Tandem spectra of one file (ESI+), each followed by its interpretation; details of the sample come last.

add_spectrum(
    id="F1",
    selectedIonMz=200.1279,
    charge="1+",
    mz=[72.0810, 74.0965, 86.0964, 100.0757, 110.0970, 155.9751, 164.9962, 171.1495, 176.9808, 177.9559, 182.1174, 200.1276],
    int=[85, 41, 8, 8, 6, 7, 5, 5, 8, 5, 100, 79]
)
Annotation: The ion is C10H18NO3+. Eluted at 1.8 min.
Assigned peaks: 72.0810 = C4H10N+; 74.0965 = C4H12N+; 86.0964 = C5H12N+; 100.0757 = C5H10NO+; 110.0970 = C7H12N+ (C3H6O3 lost); 182.1174 = C10H16NO2+ (H2O lost); 200.1276 = precursor

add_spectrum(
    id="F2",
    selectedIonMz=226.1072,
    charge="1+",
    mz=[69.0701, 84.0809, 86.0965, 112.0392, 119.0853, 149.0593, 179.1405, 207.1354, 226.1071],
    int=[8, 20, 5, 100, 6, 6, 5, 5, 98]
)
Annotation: Best ion formula, uncertain: C11H16NO4+. Eluted at 2.0 min.
Assigned peaks: 69.0701 = C5H9+; 84.0809 = C5H10N+; 86.0965 = C5H12N+; 112.0392 = C5H6NO2+; 119.0853 = C9H11+; 149.0593 = C9H9O2+ (C2H7NO2 lost); 226.1071 = precursor

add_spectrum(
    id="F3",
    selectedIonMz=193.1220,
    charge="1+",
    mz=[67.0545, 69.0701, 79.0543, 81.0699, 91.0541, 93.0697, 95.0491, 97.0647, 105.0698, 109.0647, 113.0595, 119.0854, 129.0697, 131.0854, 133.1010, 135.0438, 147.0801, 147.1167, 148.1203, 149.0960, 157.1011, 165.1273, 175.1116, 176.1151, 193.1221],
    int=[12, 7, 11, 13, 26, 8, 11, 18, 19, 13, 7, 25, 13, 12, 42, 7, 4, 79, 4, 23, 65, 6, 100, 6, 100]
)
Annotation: The ion is C12H17O2+. Eluted at 4.0 min.
Assigned peaks: 67.0545 = C5H7+; 69.0701 = C5H9+; 79.0543 = C6H7+; 81.0699 = C6H9+; 91.0541 = C7H7+; 93.0697 = C7H9+; 95.0491 = C6H7O+ (C6H10O lost); 97.0647 = C6H9O+ (C6H8O lost); 105.0698 = C8H9+ (C4H8O2 lost); 109.0647 = C7H9O+ (C5H8O lost); 113.0595 = C6H9O2+ (C6H8 lost); 119.0854 = C9H11+ (C3H6O2 lost); 129.0697 = C10H9+ (C2H8O2 lost); 131.0854 = C10H11+ (C2H6O2 lost); 133.1010 = C10H13+ (C2H4O2 lost); 135.0438 = C8H7O2+ (C4H10 lost); 147.0801 = C10H11O+ (C2H6O lost); 147.1167 = C11H15+ (CH2O2 lost); 149.0960 = C10H13O+ (C2H4O lost); 157.1011 = C12H13+ (2 H2O lost); 165.1273 = C11H17O+ (CO lost); 175.1116 = C12H15O+ (H2O lost); 193.1221 = precursor

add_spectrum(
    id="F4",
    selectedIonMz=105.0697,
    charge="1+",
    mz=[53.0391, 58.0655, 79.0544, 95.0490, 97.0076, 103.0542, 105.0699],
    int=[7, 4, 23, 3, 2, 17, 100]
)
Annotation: The ion is C8H9+. Eluted at 4.1 min.
Assigned peaks: 53.0391 = C4H5+ (C4H4 lost); 79.0544 = C6H7+ (C2H2 lost); 105.0699 = precursor

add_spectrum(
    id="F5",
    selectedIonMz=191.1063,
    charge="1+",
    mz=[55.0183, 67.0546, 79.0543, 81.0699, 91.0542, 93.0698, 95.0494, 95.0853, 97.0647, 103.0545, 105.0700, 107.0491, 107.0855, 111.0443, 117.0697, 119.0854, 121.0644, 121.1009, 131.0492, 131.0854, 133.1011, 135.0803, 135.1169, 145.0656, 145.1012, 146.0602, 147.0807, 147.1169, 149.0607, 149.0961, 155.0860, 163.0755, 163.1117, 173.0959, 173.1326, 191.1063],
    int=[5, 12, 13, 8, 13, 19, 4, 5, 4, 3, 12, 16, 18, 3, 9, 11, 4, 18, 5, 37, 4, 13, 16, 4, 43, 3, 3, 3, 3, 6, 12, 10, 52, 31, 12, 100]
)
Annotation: The ion is C12H15O2+. Eluted at 4.3 min.
Assigned peaks: 55.0183 = C3H3O+; 67.0546 = C5H7+; 79.0543 = C6H7+; 81.0699 = C6H9+; 91.0542 = C7H7+; 93.0698 = C7H9+ (C5H6O2 lost); 95.0494 = C6H7O+ (C6H8O lost); 95.0853 = C7H11+ (C5H4O2 lost); 97.0647 = C6H9O+ (C6H6O lost); 103.0545 = C8H7+ (C4H8O2 lost); 105.0700 = C8H9+ (C4H6O2 lost); 107.0491 = C7H7O+ (C5H8O lost); 107.0855 = C8H11+ (C4H4O2 lost); 111.0443 = C6H7O2+ (C6H8 lost); 117.0697 = C9H9+ (C3H6O2 lost); 119.0854 = C9H11+ (C3H4O2 lost); 121.0644 = C8H9O+ (C4H6O lost); 121.1009 = C9H13+ (C3H2O2 lost); 131.0492 = C9H7O+ (C3H8O lost); 131.0854 = C10H11+ (C2H4O2 lost); 133.1011 = C10H13+ (C2H2O2 lost); 135.0803 = C9H11O+ (C3H4O lost); 135.1169 = C10H15+ (C2O2 lost); 145.0656 = C10H9O+ (C2H6O lost); 145.1012 = C11H13+ (CH2O2 lost); 147.0807 = C10H11O+ (C2H4O lost); 147.1169 = C11H15+ (CO2 lost); 149.0961 = C10H13O+ (C2H2O lost); 155.0860 = C12H11+ (2 H2O lost); 163.0755 = C10H11O2+ (C2H4 lost); 163.1117 = C11H15O+ (CO lost); 173.0959 = C12H13O+ (H2O lost); 191.1063 = precursor

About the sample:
Sample origin: Mus musculus
MS platform: Q Exactive
Treatment: BBS (control)
Latitude and longitude as deposited: 42.06 N, 87.67 W
Method: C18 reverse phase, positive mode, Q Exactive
Time: post stress
Strain: C57BL/6N
Material: stool
Extract: methanol-water (1:1)
Sleep: sleep deprivation
Dataset: ONR Primary - Stool
Tags: sleep, GNPS, ONR, Stool, Metabolomics
MassIVE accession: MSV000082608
